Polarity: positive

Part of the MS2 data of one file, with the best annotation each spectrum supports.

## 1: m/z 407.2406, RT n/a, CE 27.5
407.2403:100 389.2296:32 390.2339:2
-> Ion C21H36NaO6+, likely [M+Na]+ of C21H36O6; structure open.
Annotated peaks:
389.2296 = C21H34NaO5+ (loss of H2O)
407.2403 = C21H36NaO6+ precursor

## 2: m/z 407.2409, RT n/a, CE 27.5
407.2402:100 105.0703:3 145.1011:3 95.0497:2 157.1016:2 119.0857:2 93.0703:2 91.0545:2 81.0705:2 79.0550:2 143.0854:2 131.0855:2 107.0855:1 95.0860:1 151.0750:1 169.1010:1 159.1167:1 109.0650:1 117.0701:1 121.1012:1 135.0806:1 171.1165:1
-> Ion C21H36NaO6+, likely [M+Na]+ of C21H36O6; structure open.
Annotated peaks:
79.0550 = C6H7+
81.0705 = C6H9+
91.0545 = C7H7+
93.0703 = C7H9+
95.0497 = C6H7O+
95.0860 = C7H11+
105.0703 = C8H9+
107.0855 = C8H11+
109.0650 = C7H9O+
117.0701 = C9H9+
119.0857 = C9H11+
121.1012 = C9H13+
131.0855 = C10H11+
135.0806 = C9H11O+
143.0854 = C11H11+
145.1011 = C11H13+
151.0750 = C9H11O2+
157.1016 = C12H13+
159.1167 = C12H15+
169.1010 = C13H13+
171.1165 = C13H15+
407.2402 = C21H36NaO6+ precursor

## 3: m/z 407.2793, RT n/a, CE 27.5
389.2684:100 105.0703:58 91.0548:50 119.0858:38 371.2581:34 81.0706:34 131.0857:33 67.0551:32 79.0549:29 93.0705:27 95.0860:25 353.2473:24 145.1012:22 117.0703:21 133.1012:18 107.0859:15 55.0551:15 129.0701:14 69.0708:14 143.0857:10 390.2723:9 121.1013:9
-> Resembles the [M+H-H2O]+ spectrum of alprostadil (CCCCCC(O)C=CC1C(O)CC(=O)C1CCCCCCC(=O)O, m/z 337.2373); the precursor differs by +C4H6O. 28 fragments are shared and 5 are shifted. That gives C24H39O5+. The formula is firmer than the structure.
Annotated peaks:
55.0551 = C4H7+
67.0551 = C5H7+
69.0708 = C5H9+
79.0549 = C6H7+
81.0706 = C6H9+
91.0548 = C7H7+
93.0705 = C7H9+
95.0860 = C7H11+
105.0703 = C8H9+
107.0859 = C8H11+
117.0703 = C9H9+
119.0858 = C9H11+
121.1013 = C9H13+
129.0701 = C10H9+
131.0857 = C10H11+
133.1012 = C10H13+
143.0857 = C11H11+
145.1012 = C11H13+
353.2473 = C24H33O2+ (loss of 3 H2O)
371.2581 = C24H35O3+ (loss of 2 H2O)
389.2684 = C24H37O4+ (loss of H2O)
